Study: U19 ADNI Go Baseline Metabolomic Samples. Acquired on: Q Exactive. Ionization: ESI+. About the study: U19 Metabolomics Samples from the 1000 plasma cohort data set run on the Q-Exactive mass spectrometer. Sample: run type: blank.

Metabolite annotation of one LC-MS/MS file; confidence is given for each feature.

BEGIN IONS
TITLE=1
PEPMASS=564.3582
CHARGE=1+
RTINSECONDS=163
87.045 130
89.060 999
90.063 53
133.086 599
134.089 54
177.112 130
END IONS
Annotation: C24H50O13, seen as [M+NH4]+; assigned to dodecaethylene glycol, OCCOCCOCCOCCOCCOCCOCCOCCOCCOCCOCCOCCO. Class: Organooxygen compounds. Confidence 0.96.
Candidates for C24H50O13 [M+NH4]+, with the chance of each: dodecaethylene glycol, OCCOCCOCCOCCOCCOCCOCCOCCOCCOCCOCCOCCO: 96% | other: 4%
Assigned peaks: 87.045 = C4H7O2+ | 89.060 = C4H9O2+ | 133.086 = C6H13O3+ | 177.112 = C8H17O4+

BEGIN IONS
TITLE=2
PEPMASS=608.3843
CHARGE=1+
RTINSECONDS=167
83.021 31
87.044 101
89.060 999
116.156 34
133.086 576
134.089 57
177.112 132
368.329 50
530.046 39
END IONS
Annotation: C26H54O14, seen as [M+NH4]+; assigned to HO-PEG13-OH, OCCOCCOCCOCCOCCOCCOCCOCCOCCOCCOCCOCCOCCO. Class: Organooxygen compounds. Confidence 0.97.
Candidates for C26H54O14 [M+NH4]+, with the chance of each: HO-PEG13-OH, OCCOCCOCCOCCOCCOCCOCCOCCOCCOCCOCCOCCOCCO: 97% | other: 3%
Assigned peaks: 87.044 = C4H7O2+ | 89.060 = C4H9O2+ | 133.086 = C6H13O3+ | 177.112 = C8H17O4+

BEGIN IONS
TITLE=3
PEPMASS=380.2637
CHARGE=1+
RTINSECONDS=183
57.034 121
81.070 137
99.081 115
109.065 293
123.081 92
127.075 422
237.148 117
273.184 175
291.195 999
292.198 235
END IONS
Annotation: C18H38NO7+; most likely C18H34O7 as [M+NH4]+. No structure assigned. Confidence 0.90.
Assigned peaks: 57.034 = C3H5O+ | 81.070 = C6H9+ | 99.081 = C6H11O+ | 109.065 = C7H9O+ | 123.081 = C8H11O+ | 127.075 = C7H11O2+ | 291.195 = C18H27O3+

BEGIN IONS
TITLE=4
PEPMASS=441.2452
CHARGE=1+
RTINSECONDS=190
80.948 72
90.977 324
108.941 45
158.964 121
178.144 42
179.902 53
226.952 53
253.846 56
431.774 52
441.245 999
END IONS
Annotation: Unknown.

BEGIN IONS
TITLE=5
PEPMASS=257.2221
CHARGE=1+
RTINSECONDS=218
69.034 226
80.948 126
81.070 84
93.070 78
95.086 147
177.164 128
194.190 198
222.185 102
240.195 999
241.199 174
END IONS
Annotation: Composition C14H29N2O2+; not identified further. Confidence 0.97.
Candidates, with the chance of each: tetradecanediamide, NC(=O)CCCCCCCCCCCCC(N)=O as [M+H]+: 23% | 13-cyanotridecanoic acid, N#CCCCCCCCCCCCCC(=O)O as [M+NH4]+: 5% | other: 72%
Assigned peaks: 69.034 = C4H5O+ | 81.070 = C6H9+ | 93.070 = C7H9+ | 95.086 = C7H11+ | 177.164 = C13H21+ | 194.190 = C13H24N+ | 222.185 = C14H24NO+ | 240.195 = C14H26NO2+

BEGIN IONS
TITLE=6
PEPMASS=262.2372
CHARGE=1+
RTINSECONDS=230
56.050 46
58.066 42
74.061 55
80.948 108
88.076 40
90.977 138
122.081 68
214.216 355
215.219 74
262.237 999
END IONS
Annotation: Composition C14H32NO3+; not identified further. Class: Organonitrogen compounds. Confidence 0.94.
Candidates for C14H32NO3 [M]+, with the chance of each: CCCCCCCCCC[N+](O)(CCO)CCO (in silico): 15% | other: 85%
Assigned peaks: 56.050 = C3H6N+ | 58.066 = C3H8N+ | 74.061 = C3H8NO+ | 88.076 = C4H10NO+ | 122.081 = C4H12NO3+ | 214.216 = C13H28NO+ | 262.237 = C14H32NO3+ precursor

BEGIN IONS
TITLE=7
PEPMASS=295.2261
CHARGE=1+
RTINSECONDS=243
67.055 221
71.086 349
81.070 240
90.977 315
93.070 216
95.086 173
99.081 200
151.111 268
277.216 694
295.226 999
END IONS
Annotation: Composition C18H31O3+; not identified further. Confidence 1.00.
Assigned peaks: 67.055 = C5H7+ | 71.086 = C5H11+ | 81.070 = C6H9+ | 93.070 = C7H9+ | 95.086 = C7H11+ | 99.081 = C6H11O+ | 151.111 = C10H15O+ | 277.216 = C18H29O2+ | 295.226 = C18H31O3+ precursor

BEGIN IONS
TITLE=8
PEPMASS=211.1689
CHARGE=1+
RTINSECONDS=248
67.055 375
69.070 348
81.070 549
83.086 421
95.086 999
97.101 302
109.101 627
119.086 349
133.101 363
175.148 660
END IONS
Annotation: Composition C13H23O2+; not identified further. Confidence 1.00.
Assigned peaks: 67.055 = C5H7+ | 69.070 = C5H9+ | 81.070 = C6H9+ | 83.086 = C6H11+ | 95.086 = C7H11+ | 97.101 = C7H13+ | 109.101 = C8H13+ | 133.101 = C10H13+ | 175.148 = C13H19+

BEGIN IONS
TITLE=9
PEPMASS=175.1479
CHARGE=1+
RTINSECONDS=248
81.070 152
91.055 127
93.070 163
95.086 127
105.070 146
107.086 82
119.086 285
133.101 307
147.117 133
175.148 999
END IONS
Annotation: Composition C13H19+; not identified further. May be an in-source fragment. Confidence 1.00.
Assigned peaks: 81.070 = C6H9+ | 91.055 = C7H7+ | 93.070 = C7H9+ | 95.086 = C7H11+ | 105.070 = C8H9+ | 107.086 = C8H11+ | 119.086 = C9H11+ | 133.101 = C10H13+ | 147.117 = C11H15+ | 175.148 = C13H19+ precursor

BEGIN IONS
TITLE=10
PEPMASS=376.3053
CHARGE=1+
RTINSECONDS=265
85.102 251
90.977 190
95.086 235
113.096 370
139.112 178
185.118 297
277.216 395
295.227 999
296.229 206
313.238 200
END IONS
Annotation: Composition C20H42NO5+; not identified further. Confidence 0.90.
Assigned peaks: 85.102 = C6H13+ | 95.086 = C7H11+ | 113.096 = C7H13O+ | 139.112 = C9H15O+ | 185.118 = C10H17O3+ | 277.216 = C18H29O2+ | 295.227 = C18H31O3+ | 313.238 = C18H33O4+

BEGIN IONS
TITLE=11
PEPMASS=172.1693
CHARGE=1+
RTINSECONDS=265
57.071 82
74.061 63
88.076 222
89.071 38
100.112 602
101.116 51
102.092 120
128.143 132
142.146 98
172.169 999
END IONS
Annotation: C10H22NO+; most likely C10H21NO as [M+H]+. No structure assigned. Confidence 0.92.
Candidates for C10H21NO [M+H]+, with the chance of each: N,N-Dimethyloctanamide, CCCCCCCC(=O)N(C)C: 8% | N-pentylpentanamide, CCCCCNC(=O)CCCC: 5% | Decanamide, CCCCCCCCCC(N)=O: 5% | other: 82%
Assigned peaks: 57.071 = C4H9+ | 74.061 = C3H8NO+ | 88.076 = C4H10NO+ | 100.112 = C6H14N+ | 102.092 = C5H12NO+ | 128.143 = C8H18N+ | 172.169 = C10H22NO+ precursor

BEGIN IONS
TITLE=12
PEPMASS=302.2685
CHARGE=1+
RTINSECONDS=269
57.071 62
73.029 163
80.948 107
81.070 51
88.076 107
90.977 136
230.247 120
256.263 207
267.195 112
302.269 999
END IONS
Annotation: Composition C17H36NO3+; not identified further. Confidence 1.00.
Assigned peaks: 57.071 = C4H9+ | 73.029 = C3H5O2+ | 81.070 = C6H9+ | 88.076 = C4H10NO+ | 256.263 = C16H34NO+ | 302.269 = C17H36NO3+ precursor

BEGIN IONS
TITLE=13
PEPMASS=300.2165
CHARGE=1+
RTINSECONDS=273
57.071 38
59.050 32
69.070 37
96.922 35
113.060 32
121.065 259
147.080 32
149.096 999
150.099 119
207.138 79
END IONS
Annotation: C16H30NO4+; most likely C16H26O4 as [M+NH4]+. No structure assigned. Confidence 0.98.
Assigned peaks: 121.065 = C8H9O+ | 149.096 = C10H13O+ | 207.138 = C13H19O2+

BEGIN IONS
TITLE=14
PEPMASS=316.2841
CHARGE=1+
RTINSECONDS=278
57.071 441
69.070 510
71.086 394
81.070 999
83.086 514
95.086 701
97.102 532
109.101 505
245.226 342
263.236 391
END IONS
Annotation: Composition C18H38NO3+; not identified further. Confidence 1.00.
Assigned peaks: 57.071 = C4H9+ | 69.070 = C5H9+ | 71.086 = C5H11+ | 81.070 = C6H9+ | 83.086 = C6H11+ | 95.086 = C7H11+ | 97.102 = C7H13+ | 109.101 = C8H13+

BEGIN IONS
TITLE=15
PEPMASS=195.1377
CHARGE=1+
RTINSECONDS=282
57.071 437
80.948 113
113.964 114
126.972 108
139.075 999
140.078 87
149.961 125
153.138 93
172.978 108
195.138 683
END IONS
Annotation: C12H19O2+; most likely C12H18O2 as [M+H]+. No structure assigned. Confidence 0.93.
Assigned peaks: 57.071 = C4H9+ | 139.075 = C8H11O2+ | 195.138 = C12H19O2+ precursor

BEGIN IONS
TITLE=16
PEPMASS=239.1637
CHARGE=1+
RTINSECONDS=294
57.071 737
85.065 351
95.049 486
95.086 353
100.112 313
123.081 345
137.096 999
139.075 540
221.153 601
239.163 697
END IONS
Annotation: C14H23O3+; most likely C14H22O3 as [M+H]+. No structure assigned. Confidence 0.92.
Assigned peaks: 57.071 = C4H9+ | 85.065 = C5H9O+ | 95.049 = C6H7O+ | 95.086 = C7H11+ | 123.081 = C8H11O+ | 137.096 = C9H13O+ | 139.075 = C8H11O2+ | 221.153 = C14H21O2+ | 239.163 = C14H23O3+ precursor

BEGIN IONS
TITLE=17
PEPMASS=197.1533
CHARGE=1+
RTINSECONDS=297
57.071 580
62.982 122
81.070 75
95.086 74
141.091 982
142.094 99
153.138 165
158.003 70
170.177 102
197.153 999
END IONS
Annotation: Composition C12H21O2+; not identified further. Confidence 1.00.
Assigned peaks: 57.071 = C4H9+ | 81.070 = C6H9+ | 95.086 = C7H11+ | 141.091 = C8H13O2+ | 197.153 = C12H21O2+ precursor

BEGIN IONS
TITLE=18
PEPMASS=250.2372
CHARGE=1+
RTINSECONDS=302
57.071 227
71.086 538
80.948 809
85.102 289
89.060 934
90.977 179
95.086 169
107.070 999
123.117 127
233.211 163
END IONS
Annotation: C13H32NO3+; most likely C13H28O3 as [M+NH4]+. No structure assigned. Class: Organooxygen compounds. Confidence 0.95.
Candidates for C13H28O3 [M+NH4]+, with the chance of each: 2-(2-nonoxyethoxy)ethanol, CCCCCCCCCOCCOCCO: 41% | 2-[2-(7-methyloctoxy)ethoxy]ethanol, CC(C)CCCCCCOCCOCCO: 9% | 2-[2-(6-methyloctoxy)ethoxy]ethanol, CCC(C)CCCCCOCCOCCO: 4% | other: 46%
Assigned peaks: 57.071 = C4H9+ | 71.086 = C5H11+ | 85.102 = C6H13+ | 95.086 = C7H11+ | 107.070 = C4H11O3+ | 123.117 = C9H15+ | 233.211 = C13H29O3+

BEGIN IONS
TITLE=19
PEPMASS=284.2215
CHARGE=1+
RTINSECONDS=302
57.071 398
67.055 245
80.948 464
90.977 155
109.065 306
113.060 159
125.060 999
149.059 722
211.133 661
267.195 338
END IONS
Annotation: C16H30NO3+; most likely C16H26O3 as [M+NH4]+. No structure assigned. Confidence 0.97.
Assigned peaks: 57.071 = C4H9+ | 67.055 = C5H7+ | 109.065 = C7H9O+ | 113.060 = C6H9O2+ | 125.060 = C7H9O2+ | 149.059 = C9H9O2+ | 211.133 = C12H19O3+ | 267.195 = C16H27O3+

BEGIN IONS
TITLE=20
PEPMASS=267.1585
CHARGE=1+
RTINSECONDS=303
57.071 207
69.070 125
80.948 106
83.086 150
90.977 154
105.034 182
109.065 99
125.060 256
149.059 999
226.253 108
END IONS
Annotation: C15H23O4+; most likely C15H22O4 as [M+H]+. No structure assigned. Class: Benzene and substituted derivatives. Confidence 0.94.
Candidates for C15H22O4 [M+H]+, with the chance of each: 2-(2-butoxyethoxy)ethyl benzoate, CCCCOCCOCCOC(=O)c1ccccc1: 52% | other: 48%
Assigned peaks: 57.071 = C4H9+ | 69.070 = C5H9+ | 83.086 = C6H11+ | 105.034 = C7H5O+ | 109.065 = C7H9O+ | 125.060 = C7H9O2+ | 149.059 = C9H9O2+
